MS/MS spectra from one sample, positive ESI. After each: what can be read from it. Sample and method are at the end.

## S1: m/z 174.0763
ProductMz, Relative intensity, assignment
86.0350, 1.0, 
86.0602, 30.2, C4H8NO+ (loss of C3H4O3)
96.0444, 15.5, C5H6NO+ (loss of C2H6O3)
99.0442, 2.3, 
100.0759, 1.6, 
102.0550, 58.9, C4H8NO2+ (loss of C3H4O2)
112.0758, 3.7, 
114.0186, 1.2, 
114.0550, 100.0, C5H8NO2+ (loss of C2H4O2)
115.0753, 1.7, 
117.0546, 1.7, 
124.0394, 2.6, 
128.0190, 1.5, 
128.0706, 16.3, C6H10NO2+ (loss of CH2O2)
140.0026, 1.2, 
142.0499, 1.5, 
146.0812, 7.3, C6H12NO3+ (loss of CO)
148.9772, 1.0, 
149.0085, 4.0, 
150.9411, 1.9, 
151.0179, 1.1, 
156.0655, 5.4, C7H10NO3+ (loss of H2O)
174.0761, 42.9, C7H12NO4+ (precursor)
-> The ion is C7H12NO4+. tR 80 s.

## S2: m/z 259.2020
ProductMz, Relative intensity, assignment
80.9480, 10.2, 
82.9449, 6.1, 
84.0810, 3.8, 
112.0757, 99.2, C6H10NO+ (loss of C7H17NO2)
130.0863, 6.6, C6H12NO2+ (loss of C7H15NO)
172.1324, 5.7, C9H18NO2+ (loss of C4H9NO)
189.1597, 3.7, 
197.1281, 2.6, 
200.1278, 3.8, 
212.9494, 10.7, 
235.9128, 1.6, 
235.9631, 2.3, 
248.9182, 1.2, 
259.2018, 100.0, C13H27N2O3+ (precursor)
-> The ion is C13H27N2O3+. tR 81 s.

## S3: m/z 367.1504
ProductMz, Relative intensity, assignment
85.0283, 9.2, C4H5O2+
130.0652, 19.3, C9H8N+
132.0806, 7.1, C9H10N+
144.0807, 55.7, C10H10N+
146.0603, 13.1, C9H8NO+
156.0811, 47.4, C11H10N+
160.0766, 7.8, C10H10NO+
164.9207, 7.0, 
168.0809, 14.2, C12H10N+ (loss of C5H13NO7)
170.0603, 26.2, C11H8NO+ (loss of C6H15NO6)
182.0602, 13.2, C12H8NO+ (loss of C5H15NO6)
183.0921, 8.3, C12H11N2+ (loss of C5H12O7)
184.0757, 34.3, C12H10NO+ (loss of C5H13NO6)
188.0710, 49.0, C11H10NO2+ (loss of C6H13NO5)
201.1020, 9.3, 
202.0864, 41.4, C12H12NO2+ (loss of C5H11NO5)
205.0978, 14.8, 
212.0706, 15.4, 
228.0664, 6.1, 
229.0974, 56.3, C13H13N2O2+ (loss of C4H10O5)
230.0592, 7.3, 
230.0814, 100.0, C13H12NO3+ (loss of C4H11NO4)
240.1014, 6.7, C15H14NO2+ (loss of C2H9NO5)
247.1080, 61.3, 
254.0814, 17.1, 
258.1114, 25.7, 
271.1072, 6.0, 
276.1232, 18.3, C15H18NO4+ (loss of C2H5NO3)
284.0909, 9.6, 
296.0923, 14.3, 
314.1029, 14.1, C17H16NO5+ (loss of 2 H2O + NH3)
331.1271, 10.3, 
332.1129, 38.4, C17H18NO6+ (loss of H2O + NH3)
349.1406, 10.3, 
350.1226, 19.0, 
367.1498, 38.5, C17H23N2O7+ (precursor)
-> Formula C17H22N2O7, ion [M+H]+. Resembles 1-beta-D-Glucopyranosyl-L-tryptophan (NC(Cc1cn(C2OC(CO)C(O)C(O)C2O)c2ccccc12)C(=O)O) but not peak for peak; possibly an isomer. tR 88 s.

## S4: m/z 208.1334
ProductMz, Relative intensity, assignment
84.9598, 10.6, 
91.0543, 100.0, C7H7+ (loss of C5H11NO2)
102.9703, 3.3, 
107.0492, 1.0, 
116.0706, 18.0, C5H10NO2+ (loss of C7H8)
120.9809, 1.5, 
125.9860, 1.7, 
131.0492, 1.9, 
143.9968, 4.8, 
149.0596, 3.3, 
174.9852, 1.1, 
184.9691, 2.9, 
208.1333, 69.2, C12H18NO2+ (precursor)
-> The ion is C12H18NO2+. tR 115 s.

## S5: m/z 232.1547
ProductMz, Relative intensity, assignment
85.0286, 100.0, C4H5O2+ (loss of C7H17NO2)
144.1021, 2.5, 
173.0810, 20.5, C8H13O4+ (loss of C3H9N)
208.9556, 2.0, 
232.1544, 49.0, C11H22NO4+ (precursor)
-> The ion is C11H22NO4+. tR 116 s.

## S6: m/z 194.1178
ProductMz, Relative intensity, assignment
91.0543, 28.0, C7H7+ (loss of C4H9NO2)
102.0550, 3.7, C4H8NO2+ (loss of C7H8)
107.0491, 1.4, C7H7O+ (loss of C4H9NO)
121.0886, 3.0, C8H11N+•
130.0168, 0.5, 
135.0441, 21.9, C8H7O2+ (loss of C3H9N)
162.0916, 0.8, 
194.1176, 100.0, C11H16NO2+ (precursor)
-> The ion is C11H16NO2+. tR 117 s.
Ranked candidates for C11H16NO2 [M]+: benzyl-(carboxymethyl)-dimethylazanium, C[N+](C)(CC(=O)O)Cc1ccccc1 6% | (4-carboxyphenyl)methyl-trimethylazanium, C[N+](C)(C)Cc1ccc(C(=O)O)cc1 4% | none of these 90%

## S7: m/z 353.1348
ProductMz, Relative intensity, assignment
134.0604, 1.2, 
160.0760, 4.6, C10H10NO+ (loss of C6H11NO6)
162.0549, 25.1, C9H8NO2+ (loss of C7H13NO5)
175.0868, 2.1, 
186.0550, 2.4, 
204.0656, 100.0, C11H10NO3+ (loss of C5H11NO4)
221.0924, 18.0, C11H13N2O3+ (loss of C5H8O4)
-> Ion C16H21N2O7+, likely [M+H]+ of C16H20N2O7; structure open. tR 126 s.

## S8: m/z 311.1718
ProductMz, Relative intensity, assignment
83.0607, 1.2, C4H7N2+
86.0966, 12.4, C5H12N+
95.0605, 3.3, C5H7N2+
110.0714, 62.7, C5H8N3+
128.1071, 9.5, C7H14NO+ (loss of C7H9N3O3)
155.1177, 1.3, C8H15N2O+ (loss of C6H8N2O3)
156.0770, 100.0, C6H10N3O2+ (loss of C8H13NO2)
249.1721, 2.4, 
293.1604, 4.4, C14H21N4O3+ (loss of H2O)
311.1718, 18.6, C14H23N4O4+ (precursor)
-> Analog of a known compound (CCCCC(=O)NC(Cc1c[nH]cn1)C(=O)O); mass difference +71.0371, +C3H5NO. Ion C14H23N4O4+, neutral C14H22N4O4. The formula is firmer than the structure. tR 138 s.

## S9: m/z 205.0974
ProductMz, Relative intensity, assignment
118.0651, 8.7, C8H8N+ (loss of C3H5NO2)
130.0651, 1.0, C9H8N+ (loss of C2H5NO2)
132.0808, 4.3, C9H10N+ (loss of C2H3NO2)
142.0652, 1.0, C10H8N+ (loss of CH5NO2)
143.0729, 1.0, 
144.0808, 12.1, C10H10N+ (loss of CH3NO2)
146.0600, 73.1, C9H8NO+ (loss of C2H5NO)
159.0918, 7.9, C10H11N2+ (loss of CH2O2)
170.0600, 4.4, C11H8NO+ (loss of H2O + NH3)
188.0706, 100.0, C11H10NO2+ (loss of NH3)
205.0973, 1.7, C11H13N2O2+ (precursor)
-> C11H12N2O2, seen as [M+H]+. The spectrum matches Tryptophan, NC(Cc1c[nH]c2ccccc12)C(=O)O (MSI level 2). The spectrum does not separate it from O=C(O)CNCc1c[nH]c2ccccc12. tR 151 s.

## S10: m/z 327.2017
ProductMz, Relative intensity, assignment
87.0440, 2.7, 
89.0598, 100.0, C4H9O2+
94.9935, 2.0, 
107.0704, 2.8, 
133.0860, 54.5, C6H13O3+ (loss of C8H18O5)
177.1121, 12.1, C8H17O4+ (loss of C6H14O4)
291.9654, 2.8, 
327.2021, 4.4, C14H31O8+ (precursor)
-> C14H30O8, seen as [M+H]+; assigned to heptaethylene glycol, OCCOCCOCCOCCOCCOCCOCCO. Class: Organooxygen compounds. tR 198 s.
Ranked candidates for C14H30O8 [M+H]+: heptaethylene glycol, OCCOCCOCCOCCOCCOCCOCCO 97% | none of these 3%

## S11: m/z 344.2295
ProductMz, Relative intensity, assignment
86.0965, 20.5, C5H12N+
89.0597, 5.2, 
112.0868, 8.0, C5H10N3+
115.0866, 3.5, C5H11N2O+
128.1070, 53.4, C7H14NO+
130.0863, 16.6, C6H12NO2+
133.0856, 3.1, 
147.1130, 2.6, C6H15N2O2+ (loss of C9H15N3O2)
155.0818, 1.7, 
156.1020, 8.7, C8H14NO2+ (loss of C7H16N4O2)
156.1133, 1.8, 
172.1081, 64.8, C7H14N3O2+ (loss of C8H16N2O2)
189.1344, 5.5, C7H17N4O2+ (loss of C8H13NO2)
309.1927, 1.4, 
326.2191, 5.3, C15H28N5O3+ (loss of H2O)
327.2031, 1.6, 
344.2295, 100.0, C15H30N5O4+ (precursor)
-> Ion C15H30N5O4+, likely [M+H]+ of C15H29N5O4; structure open. Class: Carboxylic acids and derivatives. tR 217 s.

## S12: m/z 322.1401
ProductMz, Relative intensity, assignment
84.1169, 1.9, 
87.0554, 65.0, C3H7N2O+
115.0502, 30.1, C4H7N2O2+
120.0809, 100.0, C8H10N+
129.0657, 26.4, C5H9N2O2+ (loss of C10H11NO3)
131.0488, 3.2, 
152.9364, 2.2, 
157.0609, 38.3, C6H9N2O3+ (loss of C9H11NO2)
166.0865, 80.2, C9H12NO2+ (loss of C6H8N2O3)
172.0757, 32.7, C11H10NO+ (loss of C4H10N2O4)
174.9791, 2.0, 
189.1024, 14.9, C11H13N2O+ (loss of C4H7NO4)
200.0706, 3.2, 
217.0971, 23.9, C12H13N2O2+ (loss of C3H7NO3)
231.1130, 2.4, 
245.0919, 7.4, C13H13N2O3+ (loss of C2H7NO2)
259.1084, 29.3, C14H15N2O3+ (loss of CH5NO2)
-> Ion C15H20N3O5+, likely [M+H]+ of C15H19N3O5; structure open. tR 226 s.
Ranked candidates for C15H19N3O5 [M+H]+: CC(=O)NC(CC(N)=O)C(=O)NC(Cc1ccccc1)C(=O)O (in silico) 24% | none of these 76%

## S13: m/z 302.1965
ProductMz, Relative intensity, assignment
81.0701, 15.5, C6H9+
85.0286, 8.1, C4H5O2+
99.0805, 100.0, C6H11O+
144.1017, 3.3, 
145.0491, 1.7, 
159.0915, 2.5, 
159.1022, 2.8, 
170.0610, 1.1, 
243.1230, 7.8, C12H19O5+ (loss of C3H9N)
285.1239, 1.7, 
302.1964, 78.4, C15H28NO5+ (precursor)
-> The ion is C15H28NO5+. tR 233 s.

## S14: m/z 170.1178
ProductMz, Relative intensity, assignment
79.0545, 37.9, C6H7+ (loss of C3H9NO2)
81.0700, 12.7, C6H9+ (loss of C3H7NO2)
82.0651, 3.8, 
82.0734, 2.5, 
83.0492, 3.8, 
83.0857, 61.8, C6H11+ (loss of C3H5NO2)
86.0603, 13.2, C4H8NO+ (loss of C5H8O)
87.9560, 2.6, 
91.0545, 3.3, 
93.0700, 20.5, C7H9+ (loss of C2H7NO2)
97.1013, 100.0, C7H13+ (loss of C2H3NO2)
100.0757, 6.2, C5H10NO+ (loss of C4H6O)
100.1120, 11.4, C6H14N+ (loss of C3H2O2)
107.0856, 87.7, C8H11+ (loss of CH5NO2)
109.0649, 3.5, 
109.1013, 10.0, C8H13+ (loss of CH3NO2)
110.0681, 13.9, 
111.0443, 3.5, 
111.0807, 5.0, C7H11O+ (loss of C2H5NO)
112.0477, 2.9, 
117.0698, 4.1, C9H9+ (loss of 2 H2O + NH3)
124.0839, 4.6, 
124.1121, 49.2, C8H14N+ (loss of CH2O2)
125.0962, 94.1, C8H13O+ (loss of CH3NO)
128.0701, 2.4, 
129.0205, 7.0, 
135.0804, 48.4, C9H11O+ (loss of H2O + NH3)
137.0406, 3.4, 
140.0600, 3.7, 
142.1228, 36.0, C8H16NO+ (loss of CO)
143.1074, 2.7, 
146.9818, 5.1, 
147.0323, 3.0, 
152.1073, 7.5, C9H14NO+ (loss of H2O)
153.0913, 19.0, C9H13O2+ (loss of NH3)
170.1178, 74.5, C9H16NO2+ (precursor)
-> The ion is C9H16NO2+. tR 245 s.

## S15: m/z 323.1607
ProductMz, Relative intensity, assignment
91.0542, 1.9, 
118.0863, 37.5, C5H12NO2+
119.0494, 1.5, 
136.0759, 100.0, C8H10NO+ (loss of C8H13NO4)
168.0935, 1.2, 
178.0864, 67.4, C10H12NO2+ (loss of C6H11NO3)
206.0817, 10.1, C11H12NO3+ (loss of C5H11NO2)
233.1227, 1.3, 
235.1303, 6.6, 
265.1046, 4.4, 
-> Ion C16H23N2O5+, likely [M+H]+ of C16H22N2O5; structure open. Class: Carboxylic acids and derivatives. tR 246 s.

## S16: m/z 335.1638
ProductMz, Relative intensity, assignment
75.0266, 1.1, 
86.0966, 17.3, C5H12N+
88.0394, 76.2, C3H6NO2+
116.0706, 8.9, C5H10NO2+
128.1070, 16.8, C7H14NO+
144.0651, 1.1, 
145.0317, 1.1, 
156.1022, 2.8, 
163.0425, 17.9, C6H11O3S+ (loss of C8H16N2O2)
180.0690, 100.0, C6H14NO3S+ (loss of C8H13NO2)
229.1549, 1.5, 
253.1551, 1.5, 
271.1656, 4.7, C13H23N2O4+ (loss of CH4OS)
-> Ion C14H27N2O5S+, likely [M+H]+ of C14H26N2O5S; structure open. tR 249 s.

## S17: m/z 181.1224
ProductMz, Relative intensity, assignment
79.0544, 2.6, 
81.0336, 3.1, 
81.0701, 3.1, 
83.0493, 32.1, C5H7O+ (loss of C6H10O)
93.0700, 2.1, 
95.0492, 9.9, C6H7O+ (loss of C5H10O)
97.0649, 16.2, C6H9O+ (loss of C5H8O)
105.0699, 1.5, 
107.0492, 1.7, 
107.0856, 3.4, 
111.9684, 1.2, 
119.0855, 1.3, 
121.0646, 1.5, 
121.1012, 7.9, C9H13+ (loss of C2H4O2)
123.0418, 1.2, 
123.0805, 3.3, 
125.0597, 100.0, C7H9O2+ (loss of C4H8)
135.1169, 3.3, 
140.0683, 1.6, 
145.1012, 6.8, C11H13+ (loss of 2 H2O)
163.1118, 95.1, C11H15O+ (loss of H2O)
181.1223, 45.6, C11H17O2+ (precursor)
-> Ion C11H17O2+, likely [M+H]+ of C11H16O2; structure open. tR 253 s.
Ranked candidates for C11H16O2 [M+H]+: 3-methyl-1-(7-oxabicyclo[2.2.1]heptan-2-yl)but-2-en-1-one, CC(C)=CC(=O)C1CC2CCC1O2 10% | 2,2-dimethyl-5,6,7,8-tetrahydro-3H-chromen-4-one, CC1(C)CC(=O)C2=C(CCCC2)O1 6% | CC(C)=CC(=O)CC1CCCC1=O (in silico) 3% | none of these 81%

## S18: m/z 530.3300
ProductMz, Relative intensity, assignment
80.9044, 1.0, 
86.0966, 44.5, C5H12N+
112.0867, 2.4, C5H10N3+
115.0865, 2.4, C5H11N2O+
116.0706, 3.8, C5H10NO2+
124.0731, 1.1, 
130.0969, 1.3, 
156.1136, 5.5, C7H14N3O+
157.1335, 5.2, C8H17N2O+
158.0923, 6.2, C6H12N3O2+
172.0968, 4.7, C8H14NO3+
175.1190, 21.4, C6H15N4O2+
185.1282, 1.6, 
243.1338, 4.4, C11H19N2O4+
271.1770, 7.8, C12H23N4O3+
328.2242, 2.0, C16H30N3O4+
342.2153, 2.2, 
450.1498, 1.0, 
464.9422, 1.2, 
530.3297, 100.0, C23H44N7O7+ (precursor)
-> Ion C23H44N7O7+, likely [M+H]+ of C23H43N7O7; structure open. tR 259 s.

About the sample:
Source given for the study: Coral
MS platform: Q Exactive
Study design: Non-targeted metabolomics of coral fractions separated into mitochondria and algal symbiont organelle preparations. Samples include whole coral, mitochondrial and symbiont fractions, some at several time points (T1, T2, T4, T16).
Material: whole coral
Study: Coral Organelles
Repository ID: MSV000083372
